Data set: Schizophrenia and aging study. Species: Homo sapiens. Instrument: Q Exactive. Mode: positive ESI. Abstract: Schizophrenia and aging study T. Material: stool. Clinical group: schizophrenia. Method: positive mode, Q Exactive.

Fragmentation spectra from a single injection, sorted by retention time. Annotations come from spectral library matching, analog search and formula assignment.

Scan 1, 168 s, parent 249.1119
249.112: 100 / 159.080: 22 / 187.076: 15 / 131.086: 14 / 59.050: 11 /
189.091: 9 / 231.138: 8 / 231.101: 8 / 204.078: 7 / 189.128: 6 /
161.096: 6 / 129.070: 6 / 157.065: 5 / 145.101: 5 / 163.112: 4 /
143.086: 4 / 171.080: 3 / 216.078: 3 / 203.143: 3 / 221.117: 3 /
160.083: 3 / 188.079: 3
The ion is C14H17O4+. Confidence 1.00.
Peak assignments: m/z 59.050 C3H7O+; m/z 129.070 C10H9+; m/z 131.086 C10H11+; m/z 143.086 C11H11+; m/z 145.101 C11H13+; m/z 157.065 C11H9O+ (loss of C3H8O3); m/z 159.080 C11H11O+ (loss of C3H6O3); m/z 161.096 C11H13O+ (loss of C3H4O3); m/z 163.112 C11H15O+ (loss of C3H2O3); m/z 171.080 C12H11O+ (loss of C2H6O3); m/z 187.076 C12H11O2+ (loss of C2H6O2); m/z 189.091 C12H13O2+ (loss of C2H4O2); m/z 204.078 C12H12O3+•; m/z 216.078 C13H12O3+•; m/z 221.117 C13H17O3+ (loss of CO); m/z 231.101 C14H15O3+ (loss of H2O); m/z 249.112 C14H17O4+ precursor

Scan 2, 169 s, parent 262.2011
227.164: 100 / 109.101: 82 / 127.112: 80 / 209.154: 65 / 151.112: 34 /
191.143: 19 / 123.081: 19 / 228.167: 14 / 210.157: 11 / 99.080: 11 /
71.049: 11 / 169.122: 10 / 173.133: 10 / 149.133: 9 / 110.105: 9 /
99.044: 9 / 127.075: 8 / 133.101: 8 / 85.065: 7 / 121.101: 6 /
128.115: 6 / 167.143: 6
Ion C13H28NO4+, likely [M+NH4]+ of C13H24O4; structure open. Confidence 0.99.
Candidates for C13H24O4 [M+NH4]+, with the chance of each: CC(=O)CCC(O)C1(C)CCC(C(C)(C)O)O1 11%; not listed 89%
Peak assignments: m/z 71.049 C4H7O+; m/z 85.065 C5H9O+; m/z 99.044 C5H7O2+; m/z 99.080 C6H11O+; m/z 109.101 C8H13+; m/z 121.101 C9H13+; m/z 123.081 C8H11O+; m/z 127.075 C7H11O2+; m/z 127.112 C8H15O+; m/z 133.101 C10H13+; m/z 149.133 C11H17+; m/z 151.112 C10H15O+; m/z 167.143 C11H19O+ (loss of C2H9NO3); m/z 169.122 C10H17O2+ (loss of C3H11NO2); m/z 173.133 C13H17+ (loss of H11NO4); m/z 191.143 C13H19O+ (loss of H9NO3); m/z 209.154 C13H21O2+ (loss of 2 H2O + NH3); m/z 227.164 C13H23O3+ (loss of H2O + NH3)

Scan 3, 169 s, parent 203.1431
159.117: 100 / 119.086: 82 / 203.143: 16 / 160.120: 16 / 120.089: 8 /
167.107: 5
The ion is C14H19O+. Confidence 0.99.
Peak assignments: m/z 119.086 C9H11+ (loss of C5H8O); m/z 159.117 C12H15+ (loss of C2H4O); m/z 203.143 C14H19O+ precursor

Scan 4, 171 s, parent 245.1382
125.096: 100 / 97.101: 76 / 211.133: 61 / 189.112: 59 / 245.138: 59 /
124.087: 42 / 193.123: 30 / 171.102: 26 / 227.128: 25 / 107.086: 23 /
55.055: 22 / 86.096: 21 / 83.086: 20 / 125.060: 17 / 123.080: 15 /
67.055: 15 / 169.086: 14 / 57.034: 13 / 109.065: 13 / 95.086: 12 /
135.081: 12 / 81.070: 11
Formula C12H20O5 ([M+H]+), rings plus double bonds: 3. No structure assigned.
Peak assignments: m/z 55.055 C4H7+; m/z 57.034 C3H5O+; m/z 67.055 C5H7+; m/z 81.070 C6H9+; m/z 83.086 C6H11+; m/z 95.086 C7H11+; m/z 97.101 C7H13+; m/z 107.086 C8H11+; m/z 109.065 C7H9O+; m/z 123.080 C8H11O+; m/z 125.060 C7H9O2+; m/z 125.096 C8H13O+; m/z 135.081 C9H11O+; m/z 169.086 C9H13O3+ (loss of C3H8O2); m/z 171.102 C9H15O3+ (loss of C3H6O2); m/z 189.112 C9H17O4+ (loss of C3H4O); m/z 227.128 C12H19O4+ (loss of H2O); m/z 245.138 C12H21O5+ precursor

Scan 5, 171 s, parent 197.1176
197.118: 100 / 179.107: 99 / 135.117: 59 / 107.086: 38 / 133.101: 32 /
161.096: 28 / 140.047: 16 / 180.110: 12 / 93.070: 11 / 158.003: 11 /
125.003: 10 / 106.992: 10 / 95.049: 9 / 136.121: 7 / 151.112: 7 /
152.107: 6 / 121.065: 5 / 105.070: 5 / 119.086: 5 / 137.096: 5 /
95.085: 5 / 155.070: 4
Level 3: C11H16O3 | [M+H]+ | Loliolide or isomer | CC1(C)CC(O)CC2(C)OC(=O)C=C12. Belongs to Organoheterocyclic compounds > Benzofurans.
Peak assignments: m/z 93.070 C7H9+; m/z 95.049 C6H7O+; m/z 95.085 C7H11+; m/z 105.070 C8H9+ (loss of C3H8O3); m/z 107.086 C8H11+ (loss of C3H6O3); m/z 119.086 C9H11+ (loss of C2H6O3); m/z 121.065 C8H9O+ (loss of C3H8O2); m/z 133.101 C10H13+ (loss of CH2O2 + H2O); m/z 135.117 C10H15+ (loss of CH2O3); m/z 137.096 C9H13O+ (loss of C2H4O2); m/z 151.112 C10H15O+ (loss of CH2O2); m/z 161.096 C11H13O+ (loss of 2 H2O); m/z 179.107 C11H15O2+ (loss of H2O); m/z 197.118 C11H17O3+ precursor

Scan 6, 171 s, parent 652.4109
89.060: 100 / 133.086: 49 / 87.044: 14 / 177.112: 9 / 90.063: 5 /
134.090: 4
Formula C28H58O15, ion [M+NH4]+. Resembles HO-PEG14-OH (OCCOCCOCCOCCOCCOCCOCCOCCOCCOCCOCCOCCOCCOCCO) but not peak for peak; possibly an isomer.
Peak assignments: m/z 87.044 C4H7O2+; m/z 89.060 C4H9O2+; m/z 133.086 C6H13O3+; m/z 177.112 C8H17O4+

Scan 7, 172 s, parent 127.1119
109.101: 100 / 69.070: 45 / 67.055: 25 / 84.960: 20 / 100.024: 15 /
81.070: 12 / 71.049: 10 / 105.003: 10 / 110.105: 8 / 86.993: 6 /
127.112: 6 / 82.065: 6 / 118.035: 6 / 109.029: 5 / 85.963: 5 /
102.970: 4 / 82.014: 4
The ion is C8H15O+. Confidence 1.00.
Candidates for C8H14O [M+H]+, with the chance of each: sulcatone, CC(=O)CCC=C(C)C 32%; 5-Octen-2-one, CCC=CCCC(C)=O 5%; 5-Methyl-5-hepten-2-one, CC=C(C)CCC(C)=O 5%; not listed 58%
Peak assignments: m/z 67.055 C5H7+ (loss of C3H8O); m/z 69.070 C5H9+ (loss of C3H6O); m/z 71.049 C4H7O+ (loss of C4H8); m/z 81.070 C6H9+ (loss of C2H6O); m/z 109.101 C8H13+ (loss of H2O); m/z 127.112 C8H15O+ precursor

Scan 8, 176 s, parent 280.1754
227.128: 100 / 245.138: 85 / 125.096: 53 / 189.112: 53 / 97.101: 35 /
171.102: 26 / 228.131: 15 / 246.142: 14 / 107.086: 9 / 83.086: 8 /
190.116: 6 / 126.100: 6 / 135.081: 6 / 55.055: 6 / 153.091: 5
Ion C12H26NO6+, likely [M+NH4]+ of C12H22O6; structure open. Confidence 1.00.
Peak assignments: m/z 55.055 C4H7+; m/z 83.086 C6H11+; m/z 97.101 C7H13+; m/z 107.086 C8H11+; m/z 125.096 C8H13O+; m/z 135.081 C9H11O+; m/z 153.091 C9H13O2+; m/z 171.102 C9H15O3+; m/z 189.112 C9H17O4+ (loss of C3H9NO2); m/z 227.128 C12H19O4+ (loss of 2 H2O + NH3); m/z 245.138 C12H21O5+ (loss of H2O + NH3)

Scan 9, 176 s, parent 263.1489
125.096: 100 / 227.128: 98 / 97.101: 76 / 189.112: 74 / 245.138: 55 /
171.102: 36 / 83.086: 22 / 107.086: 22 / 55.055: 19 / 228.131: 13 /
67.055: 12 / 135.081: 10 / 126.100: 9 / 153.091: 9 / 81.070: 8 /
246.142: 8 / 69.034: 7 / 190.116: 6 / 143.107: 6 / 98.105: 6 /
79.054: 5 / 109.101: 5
C12H22O6, [M+H]+: MG 9:1;O2 or an isomer (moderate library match).
Peak assignments: m/z 55.055 C4H7+; m/z 67.055 C5H7+; m/z 69.034 C4H5O+; m/z 79.054 C6H7+; m/z 81.070 C6H9+; m/z 83.086 C6H11+; m/z 97.101 C7H13+; m/z 107.086 C8H11+; m/z 109.101 C8H13+; m/z 125.096 C8H13O+; m/z 135.081 C9H11O+; m/z 143.107 C8H15O2+; m/z 153.091 C9H13O2+; m/z 171.102 C9H15O3+ (loss of C3H8O3); m/z 189.112 C9H17O4+ (loss of C3H6O2); m/z 227.128 C12H19O4+ (loss of 2 H2O); m/z 245.138 C12H21O5+ (loss of H2O)

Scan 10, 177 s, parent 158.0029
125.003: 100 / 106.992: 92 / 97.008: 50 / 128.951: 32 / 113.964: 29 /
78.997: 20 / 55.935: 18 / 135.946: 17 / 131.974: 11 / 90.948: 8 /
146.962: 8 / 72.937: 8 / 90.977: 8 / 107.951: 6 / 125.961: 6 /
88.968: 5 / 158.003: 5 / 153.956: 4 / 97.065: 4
No annotation.

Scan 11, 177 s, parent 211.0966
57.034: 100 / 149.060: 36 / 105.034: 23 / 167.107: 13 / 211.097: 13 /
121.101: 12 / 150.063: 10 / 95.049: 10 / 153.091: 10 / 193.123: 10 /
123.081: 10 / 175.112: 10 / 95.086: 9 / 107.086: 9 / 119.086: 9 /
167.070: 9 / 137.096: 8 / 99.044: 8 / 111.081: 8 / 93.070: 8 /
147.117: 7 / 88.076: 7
Ion C11H15O4+, likely [M+H]+ of C11H14O4; structure open. Confidence 0.77.
Peak assignments: m/z 57.034 C3H5O+; m/z 93.070 C7H9+; m/z 95.049 C6H7O+; m/z 95.086 C7H11+; m/z 99.044 C5H7O2+; m/z 105.034 C7H5O+; m/z 107.086 C8H11+; m/z 111.081 C7H11O+; m/z 119.086 C9H11+ (loss of C2H4O4); m/z 121.101 C9H13+ (loss of C2H2O4); m/z 123.081 C8H11O+ (loss of C3H4O3); m/z 137.096 C9H13O+ (loss of C2H2O3); m/z 149.060 C9H9O2+ (loss of C2H6O2); m/z 153.091 C9H13O2+ (loss of C2H2O2); m/z 167.070 C9H11O3+ (loss of C2H4O); m/z 167.107 C10H15O2+ (loss of CO2); m/z 211.097 C11H15O4+ precursor

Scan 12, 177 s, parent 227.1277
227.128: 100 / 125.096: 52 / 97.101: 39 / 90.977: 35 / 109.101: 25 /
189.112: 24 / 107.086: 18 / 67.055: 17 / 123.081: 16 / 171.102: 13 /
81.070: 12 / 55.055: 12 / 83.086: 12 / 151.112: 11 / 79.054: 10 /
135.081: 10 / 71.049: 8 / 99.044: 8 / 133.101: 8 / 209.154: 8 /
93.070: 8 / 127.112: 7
The ion is C12H19O4+. May be an in-source fragment. Confidence 0.99.
Peak assignments: m/z 55.055 C4H7+; m/z 67.055 C5H7+; m/z 71.049 C4H7O+; m/z 79.054 C6H7+; m/z 81.070 C6H9+; m/z 83.086 C6H11+; m/z 93.070 C7H9+; m/z 97.101 C7H13+; m/z 99.044 C5H7O2+; m/z 107.086 C8H11+; m/z 109.101 C8H13+; m/z 123.081 C8H11O+; m/z 125.096 C8H13O+; m/z 127.112 C8H15O+; m/z 133.101 C10H13+ (loss of C2H6O4); m/z 135.081 C9H11O+ (loss of C3H8O3); m/z 151.112 C10H15O+ (loss of C2H4O3); m/z 171.102 C9H15O3+ (loss of C3H4O); m/z 189.112 C9H17O4+ (loss of C3H2); m/z 227.128 C12H19O4+ precursor

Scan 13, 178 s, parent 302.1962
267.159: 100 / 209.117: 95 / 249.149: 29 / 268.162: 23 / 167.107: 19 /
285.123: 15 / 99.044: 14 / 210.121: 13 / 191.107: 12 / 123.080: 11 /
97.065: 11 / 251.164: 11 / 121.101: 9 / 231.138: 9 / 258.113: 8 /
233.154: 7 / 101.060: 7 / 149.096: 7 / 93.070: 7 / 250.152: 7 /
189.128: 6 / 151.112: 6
Ion C15H28NO5+, likely [M+NH4]+ of C15H24O5; structure open. Confidence 0.97.
Peak assignments: m/z 93.070 C7H9+; m/z 97.065 C6H9O+; m/z 99.044 C5H7O2+; m/z 101.060 C5H9O2+; m/z 121.101 C9H13+; m/z 123.080 C8H11O+; m/z 149.096 C10H13O+; m/z 151.112 C10H15O+; m/z 167.107 C10H15O2+; m/z 189.128 C13H17O+; m/z 191.107 C12H15O2+; m/z 209.117 C12H17O3+ (loss of C3H11NO2); m/z 231.138 C15H19O2+ (loss of H9NO3); m/z 249.149 C15H21O3+ (loss of 2 H2O + NH3); m/z 267.159 C15H23O4+ (loss of H2O + NH3)

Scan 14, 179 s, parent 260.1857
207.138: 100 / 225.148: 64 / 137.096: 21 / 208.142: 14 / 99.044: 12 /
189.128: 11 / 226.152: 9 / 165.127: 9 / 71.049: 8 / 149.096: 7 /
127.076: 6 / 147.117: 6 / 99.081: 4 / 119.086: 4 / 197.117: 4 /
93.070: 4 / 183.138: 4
Ion C13H26NO4+, likely [M+NH4]+ of C13H22O4; structure open. Confidence 0.98.
Peak assignments: m/z 71.049 C4H7O+; m/z 93.070 C7H9+; m/z 99.044 C5H7O2+; m/z 99.081 C6H11O+; m/z 119.086 C9H11+; m/z 127.076 C7H11O2+; m/z 137.096 C9H13O+; m/z 147.117 C11H15+; m/z 149.096 C10H13O+; m/z 165.127 C11H17O+ (loss of C2H9NO3); m/z 183.138 C11H19O2+ (loss of C2H7NO2); m/z 189.128 C13H17O+ (loss of H9NO3); m/z 197.117 C11H17O3+ (loss of C2H9NO); m/z 207.138 C13H19O2+ (loss of 2 H2O + NH3); m/z 225.148 C13H21O3+ (loss of H2O + NH3)

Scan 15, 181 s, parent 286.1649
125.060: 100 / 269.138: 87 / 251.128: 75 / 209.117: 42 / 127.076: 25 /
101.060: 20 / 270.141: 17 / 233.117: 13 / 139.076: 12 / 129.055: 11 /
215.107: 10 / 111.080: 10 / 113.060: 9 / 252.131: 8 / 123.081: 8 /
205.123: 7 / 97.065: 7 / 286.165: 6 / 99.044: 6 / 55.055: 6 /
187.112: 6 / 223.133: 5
Ion C14H24NO5+, likely [M+NH4]+ of C14H20O5; structure open. Confidence 0.98.
Candidates for C14H20O5 [M+NH4]+, with the chance of each: CC1(C2CCC(C3(C)CCC(=O)O3)O2)CCC(=O)O1 47%; not listed 53%
Peak assignments: m/z 55.055 C4H7+; m/z 97.065 C6H9O+; m/z 99.044 C5H7O2+; m/z 101.060 C5H9O2+; m/z 111.080 C7H11O+; m/z 113.060 C6H9O2+; m/z 123.081 C8H11O+; m/z 125.060 C7H9O2+; m/z 127.076 C7H11O2+; m/z 129.055 C6H9O3+; m/z 139.076 C8H11O2+; m/z 187.112 C13H15O+ (loss of CH9NO4); m/z 205.123 C13H17O2+ (loss of CH7NO3); m/z 209.117 C12H17O3+ (loss of C2H7NO2); m/z 215.107 C14H15O2+ (loss of H9NO3); m/z 223.133 C13H19O3+ (loss of CH5NO2); m/z 233.117 C14H17O3+ (loss of 2 H2O + NH3); m/z 251.128 C14H19O4+ (loss of H2O + NH3); m/z 269.138 C14H21O5+ (loss of NH3); m/z 286.165 C14H24NO5+ precursor

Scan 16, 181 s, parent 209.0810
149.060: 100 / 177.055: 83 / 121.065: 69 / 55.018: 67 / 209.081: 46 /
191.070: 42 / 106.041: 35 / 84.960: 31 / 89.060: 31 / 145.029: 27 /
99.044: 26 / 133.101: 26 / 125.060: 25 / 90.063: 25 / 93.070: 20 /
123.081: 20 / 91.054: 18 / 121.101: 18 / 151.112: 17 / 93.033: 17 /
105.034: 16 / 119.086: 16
The ion is C11H13O4+. Confidence 1.00.
Peak assignments: m/z 55.018 C3H3O+; m/z 89.060 C4H9O2+; m/z 91.054 C7H7+; m/z 93.033 C6H5O+; m/z 93.070 C7H9+; m/z 99.044 C5H7O2+; m/z 105.034 C7H5O+; m/z 106.041 C7H6O+•; m/z 119.086 C9H11+ (loss of C2H2O4); m/z 121.065 C8H9O+ (loss of C3H4O3); m/z 121.101 C9H13+ (loss of C2O4); m/z 123.081 C8H11O+ (loss of C3H2O3); m/z 125.060 C7H9O2+ (loss of C4H4O2); m/z 145.029 C9H5O2+ (loss of C2H8O2); m/z 149.060 C9H9O2+ (loss of C2H4O2); m/z 177.055 C10H9O3+ (loss of CH4O); m/z 191.070 C11H11O3+ (loss of H2O); m/z 209.081 C11H13O4+ precursor

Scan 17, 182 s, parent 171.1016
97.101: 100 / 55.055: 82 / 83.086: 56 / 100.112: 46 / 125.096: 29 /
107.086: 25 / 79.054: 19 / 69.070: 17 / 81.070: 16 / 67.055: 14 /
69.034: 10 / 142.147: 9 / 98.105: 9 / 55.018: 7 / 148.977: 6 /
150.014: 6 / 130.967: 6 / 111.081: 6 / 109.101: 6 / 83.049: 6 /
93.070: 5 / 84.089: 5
Ion C9H15O3+, likely [M+H]+ of C9H14O3; structure open. Confidence 0.76.
Peak assignments: m/z 55.018 C3H3O+; m/z 55.055 C4H7+; m/z 67.055 C5H7+; m/z 69.034 C4H5O+; m/z 69.070 C5H9+; m/z 79.054 C6H7+ (loss of C3H8O3); m/z 81.070 C6H9+ (loss of C3H6O3); m/z 83.049 C5H7O+ (loss of C4H8O2); m/z 83.086 C6H11+ (loss of C3H4O3); m/z 93.070 C7H9+ (loss of C2H6O3); m/z 97.101 C7H13+ (loss of C2H2O3); m/z 107.086 C8H11+ (loss of CH2O2 + H2O); m/z 109.101 C8H13+ (loss of CH2O3); m/z 111.081 C7H11O+ (loss of C2H4O2); m/z 125.096 C8H13O+ (loss of CH2O2)

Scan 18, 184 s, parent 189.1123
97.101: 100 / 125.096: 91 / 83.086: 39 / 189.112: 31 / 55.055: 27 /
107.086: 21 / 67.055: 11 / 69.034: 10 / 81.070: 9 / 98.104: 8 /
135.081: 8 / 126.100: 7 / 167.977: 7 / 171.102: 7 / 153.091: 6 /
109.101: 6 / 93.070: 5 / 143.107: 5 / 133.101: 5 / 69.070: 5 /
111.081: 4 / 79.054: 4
Azelaic acid, C9H16O4, [M+H]+, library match (level 2). SMILES O=C(O)CCCCCCCC(=O)O. Compound class: Lipids and lipid-like molecules / Fatty Acyls.
Peak assignments: m/z 55.055 C4H7+; m/z 67.055 C5H7+; m/z 69.034 C4H5O+; m/z 69.070 C5H9+; m/z 79.054 C6H7+; m/z 81.070 C6H9+; m/z 83.086 C6H11+; m/z 93.070 C7H9+ (loss of C2H8O4); m/z 97.101 C7H13+ (loss of C2H4O4); m/z 107.086 C8H11+ (loss of CH6O4); m/z 109.101 C8H13+ (loss of CH4O4); m/z 111.081 C7H11O+ (loss of C2H6O3); m/z 125.096 C8H13O+ (loss of CH2O2 + H2O); m/z 135.081 C9H11O+ (loss of 3 H2O); m/z 143.107 C8H15O2+ (loss of CH2O2); m/z 153.091 C9H13O2+ (loss of 2 H2O); m/z 171.102 C9H15O3+ (loss of H2O); m/z 189.112 C9H17O4+ precursor

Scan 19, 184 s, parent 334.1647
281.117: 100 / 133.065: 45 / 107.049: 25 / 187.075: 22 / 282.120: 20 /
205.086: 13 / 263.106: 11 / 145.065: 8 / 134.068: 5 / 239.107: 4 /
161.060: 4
Ion C18H24NO5+, likely [M+NH4]+ of C18H20O5; structure open. Confidence 0.96.
Peak assignments: m/z 107.049 C7H7O+; m/z 133.065 C9H9O+; m/z 145.065 C10H9O+; m/z 161.060 C10H9O2+; m/z 187.075 C12H11O2+; m/z 205.086 C12H13O3+; m/z 239.107 C16H15O2+ (loss of C2H9NO3); m/z 263.106 C18H15O2+ (loss of H9NO3); m/z 281.117 C18H17O3+ (loss of 2 H2O + NH3)

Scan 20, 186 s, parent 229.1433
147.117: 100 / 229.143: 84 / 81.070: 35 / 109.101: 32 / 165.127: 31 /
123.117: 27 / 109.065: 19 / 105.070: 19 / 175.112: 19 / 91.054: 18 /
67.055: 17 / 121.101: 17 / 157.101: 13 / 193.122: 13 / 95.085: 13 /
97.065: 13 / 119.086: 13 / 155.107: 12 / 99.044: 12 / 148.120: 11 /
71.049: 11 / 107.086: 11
Tentative: FA 12:2;O2 (C12H20O4, [M+H]+). The places of the oxygens and of any double bond are not determined.
Peak assignments: m/z 67.055 C5H7+; m/z 71.049 C4H7O+; m/z 81.070 C6H9+; m/z 91.054 C7H7+; m/z 95.085 C7H11+; m/z 97.065 C6H9O+; m/z 105.070 C8H9+; m/z 107.086 C8H11+; m/z 109.065 C7H9O+; m/z 109.101 C8H13+; m/z 119.086 C9H11+; m/z 121.101 C9H13+; m/z 123.117 C9H15+; m/z 147.117 C11H15+ (loss of CH6O4); m/z 157.101 C12H13+ (loss of H8O4); m/z 165.127 C11H17O+ (loss of CH2O2 + H2O); m/z 175.112 C12H15O+ (loss of 3 H2O); m/z 193.122 C12H17O2+ (loss of 2 H2O); m/z 229.143 C12H21O4+ precursor
